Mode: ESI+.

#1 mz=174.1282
174.1278=88 "C12H16N+ precursor" / 159.1042=20 "C11H13N+•" / 145.0887=21 "C10H11N+•" / 144.0808=40 "C10H10N+ (loss of C2H6)" / 132.0808=100 "C9H10N+ (loss of C3H6)" / 130.0648=11 "C9H8N+ (loss of C3H8)" / 118.0652=49 "C8H8N+ (loss of C4H8)" / 117.0571=17 "C8H7N+•" / 106.0649=16 "C7H8N+ (loss of C5H8)" / 96.0440=8 / 91.0541=17 "C7H7+ (loss of C5H9N)" / 84.0445=8 / 82.0651=11 / 73.0285=6 / 72.9369=8 / 68.0492=15 / 57.0698=15 "C4H9+"
Annotation: Formula C12H15N, ion [M+H]+. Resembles 2,2,4-Trimethyl-1,2-dihydroquinoline (CC1=CC(C)(C)Nc2ccccc21) but not peak for peak; possibly an isomer. Belongs to Quinolines and derivatives. tR 0.6 min.

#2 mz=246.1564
246.1567=4 "C9H20N5O3+ precursor" / 233.7960=4 / 175.1190=14 "C6H15N4O2+ (loss of C3H5NO)" / 158.0918=7 "C6H12N3O2+ (loss of C3H8N2O)" / 126.0912=3 / 116.0709=7 "C5H10NO2+" / 115.0867=6 "C5H11N2O+" / 114.0663=4 "C4H8N3O+" / 112.0869=9 "C5H10N3+" / 98.0596=4 / 84.0805=7 "C5H10N+" / 72.0807=6 "C4H10N+" / 71.0485=3 / 70.0649=100 "C4H8N+" / 60.9315=3 / 60.0555=27
Annotation: Likely formula C9H19N5O3 ([M+H]+, ion C9H20N5O3+). Likely class: Carboxylic acids and derivatives. tR 0.7 min.
Candidates for C9H19N5O3 [M+H]+, with the chance of each: Arginylalanine, CC(NC(=O)C(N)CCCNC(=N)N)C(=O)O (0.42); alanylarginine, CC(N)C(=O)NC(CCCN=C(N)N)C(=O)O (0.05); none of these (0.53)

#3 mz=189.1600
144.1138=4 / 130.0863=10 "C6H12NO2+ (loss of C3H9N)" / 116.0707=11 "C5H10NO2+ (loss of C4H11N)" / 115.0865=2 / 84.0807=100 "C5H10N+" / 74.0712=15 / 72.0807=4 / 70.0650=66 "C4H8N+" / 67.0542=4 "C5H7+" / 60.0807=23 "C3H10N+" / 57.0446=9 "C2H5N2+" / 56.0492=2
Annotation: The ion is C9H21N2O2+. Another ion of the same compound would help confirm this. tR 0.8 min.

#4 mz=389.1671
318.1299=5 "C12H20N3O7+ (loss of C3H5NO)" / 242.1139=21 "C10H16N3O4+" / 230.1137=7 "C9H16N3O4+" / 224.1035=10 "C10H14N3O3+" / 214.1190=16 "C9H16N3O3+" / 197.0921=7 "C9H13N2O3+" / 196.1078=5 "C9H14N3O2+" / 173.0923=11 "C7H13N2O3+" / 171.0764=54 "C7H11N2O3+" / 160.0603=100 "C6H10NO4+" / 159.0763=65 "C6H11N2O3+" / 148.0604=12 "C5H10NO4+" / 143.0813=15 "C6H11N2O2+" / 132.0656=4 "C5H10NO3+" / 130.0498=7 "C5H8NO3+" / 127.0862=6 "C6H11N2O+" / 126.0548=6 "C6H8NO2+" / 102.0547=14 "C4H8NO2+" / 100.0390=13 "C4H6NO2+" / 88.0390=6 "C3H6NO2+" / 84.0439=5 "C4H6NO+" / 70.0648=4 "C4H8N+"
Annotation: The ion is C15H25N4O8+. Another ion of the same compound would help confirm this. tR 0.8 min.

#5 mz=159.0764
144.0655=7 / 115.0758=10 / 113.0707=18 "C5H9N2O+ (loss of CH2O2)" / 102.0547=6 "C4H8NO2+ (loss of C2H3NO)" / 101.0707=6 "C4H9N2O+ (loss of C2H2O2)" / 98.0598=17 "C5H8NO+ (loss of CH3NO2)" / 97.0475=7 / 96.0442=3 / 86.0485=4 / 85.0668=4 / 85.0474=5 / 84.0634=6 / 84.0441=20 "C4H6NO+ (loss of C2H5NO2)" / 83.0601=37 "C4H7N2+ (loss of C2H4O3)" / 74.0484=5 / 73.0474=5 / 72.0441=15 "C3H6NO+ (loss of C3H5NO2)" / 70.0648=24 "C4H8N+ (loss of C2H3NO3)" / 69.0525=22 / 68.0492=15 "C4H6N+ (loss of C2H5NO3)" / 60.0442=9 "C2H6NO+ (loss of C4H5NO2)" / 56.0493=100 "C3H6N+"
Annotation: The ion is C6H11N2O3+. Possibly formed in the source. tR 0.8 min.

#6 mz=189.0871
189.0871=15 "C7H13N2O4+ precursor" / 143.0816=17 "C6H11N2O2+ (loss of CH2O2)" / 130.0863=9 "C6H12NO2+ (loss of CHNO2)" / 130.0498=5 "C5H8NO3+ (loss of C2H5NO)" / 129.1022=16 / 115.0583=6 / 114.0549=12 "C5H8NO2+ (loss of C2H5NO2)" / 113.0710=3 / 102.0548=7 "C4H8NO2+ (loss of C3H5NO2)" / 100.0392=6 "C4H6NO2+ (loss of C3H7NO2)" / 85.0476=5 / 85.0282=6 "C4H5O2+" / 84.0806=100 "C5H10N+" / 84.0442=38 "C4H6NO+" / 83.0602=11 "C4H7N2+" / 72.0680=3 / 70.0649=3 / 69.0526=4 / 68.0493=6 "C4H6N+" / 67.0540=3 / 58.0650=8 "C3H8N+" / 56.0494=25 "C3H6N+"
Annotation: The ion is C7H13N2O4+. Likely class: Carboxylic acids and derivatives. tR 0.8 min.

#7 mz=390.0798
354.0573=6 "C11H17NO10P+ (loss of 2 H2O)" / 256.0813=27 / 243.0976=6 / 238.0710=74 / 231.0976=21 / 220.0606=26 / 210.0762=15 "C10H12NO4+" / 199.1074=13 / 196.0605=12 "C9H10NO4+" / 194.0812=6 "C10H12NO3+" / 192.0654=100 "C10H10NO3+" / 176.0707=12 "C10H10NO2+" / 164.0704=15 "C9H10NO2+" / 160.0603=6 "C6H10NO4+" / 148.0756=13 "C9H10NO+" / 148.0605=8 "C5H10NO4+" / 130.0497=8 "C5H8NO3+" / 125.0470=60 "C6H7NO2+•" / 110.0599=9 "C6H8NO+" / 109.0283=25 "C6H5O2+" / 84.0443=11 "C4H6NO+" / 81.0333=16 "C5H5O+"
Annotation: Likely formula C11H20NO12P ([M+H]+, ion C11H21NO12P+). tR 0.8 min.
Candidates for C11H20NO12P [M+H]+, with the chance of each: O=C(O)CCC(NCC(=O)C(O)C(O)C(O)COP(=O)(O)O)C(=O)O (in silico) (0.12); none of these (0.88)

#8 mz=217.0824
189.0875=18 "C7H13N2O4+ (loss of CO)" / 171.0770=13 "C7H11N2O3+ (loss of CH2O2)" / 160.0608=15 "C6H10NO4+ (loss of C2H3NO)" / 158.0815=29 "C7H12NO3+ (loss of CHNO2)" / 125.0712=11 "C6H9N2O+ (loss of C2H4O4)" / 116.0709=23 "C5H10NO2+" / 115.0869=19 "C5H11N2O+" / 114.0553=9 "C5H8NO2+" / 101.1075=9 "C5H13N2+" / 100.0395=24 "C4H6NO2+" / 99.0919=31 "C5H11N2+" / 85.0761=12 "C4H9N2+" / 84.0809=20 "C5H10N+" / 82.0653=10 "C5H8N+" / 72.0808=11 "C4H10N+" / 72.0683=16 / 71.0492=18 "C4H7O+" / 70.0652=100 "C4H8N+" / 60.0557=14 / 58.0652=56 "C3H8N+" / 57.0449=14 "C2H5N2+" / 56.0496=11 "C3H6N+"
Annotation: Best ion formula, uncertain: C8H13N2O5+. tR 0.8 min.

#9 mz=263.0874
158.0814=13 "C7H12NO3+" / 153.0743=8 / 134.0449=6 "C4H8NO4+" / 130.0500=74 "C5H8NO3+" / 128.0706=16 "C6H10NO2+" / 125.0709=5 "C6H9N2O+" / 116.0706=12 "C5H10NO2+" / 114.0550=16 "C5H8NO2+" / 112.0757=11 "C6H10NO+" / 100.0393=13 "C4H6NO2+" / 98.0600=13 "C5H8NO+" / 88.0391=44 "C3H6NO2+" / 86.0599=68 "C4H8NO+" / 84.0806=6 "C5H10N+" / 84.0442=50 "C4H6NO+" / 82.0649=6 "C5H8N+" / 74.0599=8 "C3H8NO+" / 74.0235=5 "C2H4NO2+" / 70.0649=100 "C4H8N+" / 68.0493=5 "C4H6N+" / 60.0442=6 "C2H6NO+" / 56.0493=26 "C3H6N+"
Annotation: Likely formula C9H14N2O7 ([M+H]+, ion C9H15N2O7+). Likely class: Carboxylic acids and derivatives. tR 0.9 min.

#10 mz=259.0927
259.0930=17 "C10H15N2O6+ precursor" / 195.0767=8 "C9H11N2O3+ (loss of CH2O2 + H2O)" / 171.0765=16 "C7H11N2O3+ (loss of C3H4O3)" / 156.0654=11 "C7H10NO3+" / 144.0655=30 "C6H10NO3+" / 130.0498=24 "C5H8NO3+" / 128.0453=6 / 126.0912=23 "C7H12NO+" / 126.0548=6 "C6H8NO2+" / 125.0709=7 "C6H9N2O+" / 116.0706=6 "C5H10NO2+" / 114.0549=10 "C5H8NO2+" / 113.0708=7 "C5H9N2O+" / 110.0347=7 / 102.0548=12 "C4H8NO2+" / 100.0391=6 "C4H6NO2+" / 98.0599=19 "C5H8NO+" / 96.0442=10 "C5H6NO+" / 84.0806=100 "C5H10N+" / 84.0442=77 "C4H6NO+" / 70.0649=37 "C4H8N+" / 56.0493=16 "C3H6N+"
Annotation: The ion is C10H15N2O6+. Likely class: Carboxylic acids and derivatives. tR 0.9 min.

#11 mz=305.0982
160.0605=86 "C6H10NO4+" / 148.0605=21 "C5H10NO4+" / 144.0656=19 "C6H10NO3+" / 142.0500=38 "C6H8NO3+" / 138.0550=100 "C7H8NO2+" / 132.0808=16 "C9H10N+" / 132.0655=12 "C5H10NO3+" / 130.0499=57 "C5H8NO3+" / 128.0706=25 "C6H10NO2+" / 126.0912=18 "C7H12NO+" / 126.0551=15 "C6H8NO2+" / 116.0705=15 "C5H10NO2+" / 114.0549=42 "C5H8NO2+" / 102.0548=37 "C4H8NO2+" / 100.0391=92 "C4H6NO2+" / 98.0599=10 "C5H8NO+" / 96.0443=16 "C5H6NO+" / 86.0598=13 "C4H8NO+" / 84.0806=39 "C5H10N+" / 84.0442=90 "C4H6NO+" / 70.0649=27 "C4H8N+" / 58.0650=48 "C3H8N+"
Annotation: Likely formula C11H16N2O8 ([M+H]+, ion C11H17N2O8+). tR 0.9 min.

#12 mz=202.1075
202.1075=100 "C9H16NO4+ precursor" / 142.0866=20 "C7H12NO2+ (loss of C2H4O2)" / 134.0965=33 / 124.0757=73 "C7H10NO+ (loss of C2H6O3)" / 122.0601=18 "C7H8NO+ (loss of C2H8O3)" / 114.0550=15 "C5H8NO2+ (loss of C4H8O2)" / 112.0758=13 "C6H10NO+ (loss of C3H6O3)" / 110.0599=16 "C6H8NO+ (loss of C3H8O3)" / 96.0807=26 "C6H10N+" / 95.0492=17 "C6H7O+" / 94.0651=19 "C6H8N+" / 90.0549=87 "C3H8NO2+" / 86.0600=19 "C4H8NO+" / 84.0443=57 "C4H6NO+" / 83.0490=18 "C5H7O+" / 82.0650=19 "C5H8N+" / 72.0443=74 "C3H6NO+" / 70.0650=36 "C4H8N+" / 69.0335=15 "C4H5O+" / 60.0443=58 "C2H6NO+" / 56.0495=17 "C3H6N+" / 53.0386=18 "C4H5+"
Annotation: The ion is C9H16NO4+. tR 1.1 min.

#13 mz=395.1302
265.0823=11 "C12H13N2O5+" / 262.0939=12 "C13H14N2O4+•" / 249.0014=5 / 236.0768=31 "C8H14NO7+" / 202.0706=13 "C8H12NO5+" / 190.0712=10 "C7H12NO5+" / 176.0559=26 "C6H10NO5+" / 174.0759=9 "C7H12NO4+" / 160.0605=100 "C6H10NO4+" / 154.0497=9 "C7H8NO3+" / 146.0812=7 "C6H12NO3+" / 142.0501=32 "C6H8NO3+" / 134.0963=28 "C9H12N+" / 132.0657=7 "C5H10NO3+" / 130.0500=16 "C5H8NO3+" / 114.0549=18 "C5H8NO2+" / 100.0392=47 "C4H6NO2+" / 85.0280=7 "C4H5O2+"
Annotation: Likely formula C14H22N2O11 ([M+H]+, ion C14H23N2O11+). Likely class: Carboxylic acids and derivatives. tR 1.2 min.

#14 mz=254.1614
254.1610=29 "C11H20N5O2+ precursor" / 236.0922=5 / 220.1078=4 / 218.0813=10 / 200.0701=4 / 195.1127=100 "C10H15N2O2+ (loss of CH5N3)" / 194.1288=61 "C10H16N3O+ (loss of CH4N2O)" / 190.0862=9 / 176.0708=3 / 174.0917=7 / 172.0757=5 / 167.1180=49 "C9H15N2O+ (loss of C2H5N3O)" / 166.1338=14 "C9H16N3+ (loss of C2H4N2O2)" / 158.0601=15 / 145.0886=5 / 144.0811=5 / 125.0709=23 "C6H9N2O+" / 122.0958=3 / 110.0600=5 "C6H8NO+" / 98.0600=30 "C5H8NO+" / 97.0760=9 "C5H9N2+" / 70.0651=34 "C4H8N+"
Annotation: The ion is C11H20N5O2+. Likely class: Carboxylic acids and derivatives. tR 1.2 min.

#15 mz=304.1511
247.9683=7 / 233.1137=36 "C9H17N2O5+ (loss of C3H5NO)" / 216.0872=19 "C9H14NO5+ (loss of C3H8N2O)" / 201.0861=5 "C8H13N2O4+" / 187.1079=7 "C8H15N2O3+" / 184.0608=16 "C8H10NO4+" / 177.9981=9 / 170.0814=27 "C8H12NO3+" / 155.0820=4 "C7H11N2O2+" / 142.0866=13 "C7H12NO2+" / 138.0549=6 "C7H8NO2+" / 134.0965=5 "C9H12N+" / 130.0499=30 "C5H8NO3+" / 124.0758=6 "C7H10NO+" / 110.0604=6 "C6H8NO+" / 104.0704=69 "C4H10NO2+" / 102.0549=5 "C4H8NO2+" / 89.0706=7 "C3H9N2O+" / 84.0805=4 "C5H10N+" / 84.0442=33 "C4H6NO+" / 72.0806=7 "C4H10N+" / 58.0650=100 "C3H8N+"
Annotation: Likely formula C12H21N3O6 ([M+H]+, ion C12H22N3O6+). Likely class: Carboxylic acids and derivatives. tR 1.3 min.
Candidates for C12H21N3O6 [M+H]+, with the chance of each: CCC(NC(=O)CCC(NC(=O)C(C)N)C(=O)O)C(=O)O (in silico) (0.18); none of these (0.82)

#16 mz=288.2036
288.2041=12 "C12H26N5O3+ precursor" / 175.1194=29 "C6H15N4O2+" / 164.9858=7 / 134.0968=7 "C9H12N+" / 130.0503=11 "C5H8NO3+" / 126.0912=24 "C7H12NO+" / 120.0803=10 "C8H10N+" / 112.0870=7 "C5H10N3+" / 100.1120=14 "C6H14N+" / 86.0964=9 "C5H12N+" / 84.0806=29 "C5H10N+" / 84.0444=8 "C4H6NO+" / 71.0491=5 "C4H7O+" / 70.0650=100 "C4H8N+" / 60.0555=31
Annotation: Likely formula C12H25N5O3 ([M+H]+, ion C12H26N5O3+). Likely class: Carboxylic acids and derivatives. tR 1.3 min.

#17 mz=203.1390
137.9773=3 / 134.0962=6 / 100.0392=4 / 86.0961=100 "C5H12N+" / 70.0650=4 / 69.0696=17 "C5H9+"
Annotation: The ion is C9H19N2O3+. Likely class: Carboxylic acids and derivatives. tR 1.3 min.

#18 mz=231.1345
172.0970=15 "C8H14NO3+ (loss of C2H5NO)" / 156.9789=12 / 154.0858=3 / 144.9782=5 / 130.0862=6 "C6H12NO2+" / 126.0913=18 "C7H12NO+" / 118.9632=3 / 116.0707=6 "C5H10NO2+" / 112.0756=100 "C6H10NO+" / 94.0644=3 / 84.0805=45 "C5H10N+" / 84.0438=3 / 72.0806=3 / 71.0491=3 / 70.0649=42 "C4H8N+" / 67.0542=3
Annotation: Likely formula C10H18N2O4 ([M+H]+, ion C10H19N2O4+). Likely class: Carboxylic acids and derivatives. tR 1.4 min.
Candidates for C10H18N2O4 [M+H]+, with the chance of each: N,N'-Diacetyl-lysine, CC(=O)NCCCCC(NC(C)=O)C(=O)O (0.43); none of these (0.57)

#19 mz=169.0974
129.1022=37 / 89.0708=6 "C3H9N2O+ (loss of C5H4O)" / 86.0963=5 "C5H12N+ (loss of C3HNO2)" / 84.0806=100 "C5H10N+ (loss of C3H3NO2)" / 72.0806=2 / 72.0442=15 "C3H6NO+ (loss of C5H7NO)" / 70.0650=3 / 69.0697=3 / 55.0541=6 "C4H7+"
Annotation: The ion is C8H13N2O2+. tR 1.7 min.
Candidates for C8H12N2O2 [M+H]+, with the chance of each: Hexamethylene diisocyanate, O=C=NCCCCCCN=C=O (0.17); none of these (0.83)

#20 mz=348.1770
277.1385=11 "C11H21N2O6+ (loss of C3H5NO)" / 256.1295=7 "C11H18N3O4+ (loss of C3H8O3)" / 231.0980=10 "C9H15N2O5+" / 230.1169=10 / 203.1026=7 "C8H15N2O4+" / 201.0868=8 "C8H13N2O4+" / 185.0916=13 "C8H13N2O3+" / 184.0610=15 "C8H10NO4+" / 170.0807=18 "C8H12NO3+" / 155.0797=7 / 148.0968=100 "C6H14NO3+" / 140.0706=29 "C7H10NO2+" / 136.0618=28 / 130.0500=7 "C5H8NO3+" / 118.0858=15 "C5H12NO2+" / 111.9900=5 / 102.0912=30 "C5H12NO+" / 102.0547=24 "C4H8NO2+" / 86.0961=5 "C5H12N+" / 84.0442=19 "C4H6NO+" / 74.0597=16 "C3H8NO+" / 72.0805=32 "C4H10N+"
Annotation: Likely formula C14H25N3O7 ([M+H]+, ion C14H26N3O7+). tR 1.7 min.

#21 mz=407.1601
389.1498=16 "C15H25N4O6S+ (loss of H2O)" / 258.1089=22 "C10H16N3O5+" / 241.0823=33 "C10H13N2O5+" / 240.0982=13 "C10H14N3O4+" / 223.0718=17 "C10H11N2O4+" / 216.0693=27 "C9H14NO3S+" / 213.1241=6 "C10H17N2O3+" / 213.0883=7 / 195.0771=11 "C9H11N2O3+" / 170.0639=6 "C8H12NOS+" / 168.0658=31 "C8H10NO3+" / 167.0816=6 "C8H11N2O2+" / 150.0584=56 "C5H12NO2S+" / 147.0762=12 "C5H11N2O3+" / 133.0319=36 "C5H9O2S+" / 130.0499=48 "C5H8NO3+" / 129.0658=16 "C5H9N2O2+" / 122.0599=23 "C7H8NO+" / 104.0527=33 "C4H10NS+" / 102.0545=6 "C4H8NO2+" / 84.0442=100 "C4H6NO+" / 70.0649=6 "C4H8N+"
Annotation: Likely formula C15H26N4O7S ([M+H]+, ion C15H27N4O7S+). Likely class: Carboxylic acids and derivatives. tR 1.8 min.
Candidates for C15H26N4O7S [M+H]+, with the chance of each: CSCCC(NC(=O)CCC(N)C(=O)NC(CCC(N)=O)C(=O)O)C(=O)O (in silico) (0.12); none of these (0.88)

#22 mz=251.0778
206.0677=8 / 195.0529=7 / 192.0532=31 "C9H8N2O3+•" / 188.0579=15 / 162.0786=100 "C9H10N2O+•" / 148.0628=13 "C8H8N2O+•" / 137.0469=10 / 136.0628=52 "C7H8N2O+•" / 135.0681=5 / 121.0523=4 / 113.1339=4
Annotation: Formula C10H10N4O4 ([M+H]+), rings plus double bonds: 8. No structure assigned. tR 1.8 min.

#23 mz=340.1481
340.1488=37 "C13H23N3NaO6+ precursor" / 270.9872=4 / 269.1114=17 "C10H18N2NaO5+ (loss of C3H5NO)" / 251.1006=8 "C10H16N2NaO4+ (loss of C3H7NO2)" / 241.0800=100 "C8H14N2NaO5+ (loss of C5H9NO)" / 223.0695=32 "C8H12N2NaO4+" / 208.0834=4 / 206.0430=10 "C8H9NNaO4+" / 180.0278=10 / 170.0423=11 "C5H9NNaO4+" / 152.0321=27 "C5H7NNaO3+" / 140.0684=16 "C5H11NNaO2+" / 112.0375=4 "C3H7NNaO2+" / 97.0003=5 / 84.0447=5 "C4H6NO+" / 70.0649=6 "C4H8N+"
Annotation: Likely formula C13H23N3O6 ([M+Na]+, ion C13H23N3NaO6+). tR 1.9 min.

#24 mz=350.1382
279.1011=19 "C10H19N2O5S+ (loss of C3H5NO)" / 262.0744=4 "C10H16NO5S+ (loss of C3H8N2O)" / 256.1291=13 "C11H18N3O4+ (loss of C2H6O2S)" / 219.0976=7 "C8H15N2O5+" / 216.0688=12 "C9H14NO3S+" / 201.0868=11 "C8H13N2O4+" / 184.0604=20 "C8H10NO4+" / 170.0634=4 / 168.0656=16 "C8H10NO3+" / 166.0498=6 "C8H8NO3+" / 155.0813=5 "C7H11N2O2+" / 150.0582=100 "C5H12NO2S+" / 148.0604=4 "C5H10NO4+" / 133.0317=60 "C5H9O2S+" / 130.0498=18 "C5H8NO3+" / 122.0599=10 "C7H8NO+" / 110.0599=4 "C6H8NO+" / 104.0527=42 "C4H10NS+" / 102.0548=7 "C4H8NO2+" / 89.0708=3 / 84.0443=21 "C4H6NO+" / 61.0106=6 "C2H5S+"
Annotation: Likely formula C13H23N3O6S ([M+H]+, ion C13H24N3O6S+). Likely class: Carboxylic acids and derivatives. tR 1.9 min.
Candidates for C13H23N3O6S [M+H]+, with the chance of each: CSCCC(NC(=O)CCC(NC(=O)C(C)N)C(=O)O)C(=O)O (in silico) (0.22); none of these (0.78)

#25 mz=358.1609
358.1635=5 "C15H24N3O7+ precursor" / 340.8354=5 / 312.1568=13 / 294.1451=8 "C14H20N3O4+ (loss of CH2O2 + H2O)" / 241.0834=11 / 223.0717=13 "C10H11N2O4+" / 184.0969=16 "C9H14NO3+" / 183.1126=9 "C9H15N2O2+" / 167.0814=5 "C8H11N2O2+" / 156.1018=15 "C8H14NO2+" / 138.0915=16 "C8H12NO+" / 137.1074=10 "C8H13N2+" / 130.0498=31 "C5H8NO3+" / 118.0860=19 "C5H12NO2+" / 86.0966=4 "C5H12N+" / 84.0804=7 "C5H10N+" / 84.0441=95 "C4H6NO+" / 72.0805=100 "C4H10N+" / 70.0651=9 "C4H8N+"
Annotation: The ion is C15H24N3O7+. Likely class: Carboxylic acids and derivatives. tR 1.9 min.

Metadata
Species: Amycolatopsis japonicum
MS platform: Orbitrap ID-X
Preparation in this study: Agar plate cultures sampled spatially; non-targeted LC-MS/MS on Orbitrap ID-X.
This injection: setting: agar plate
Title: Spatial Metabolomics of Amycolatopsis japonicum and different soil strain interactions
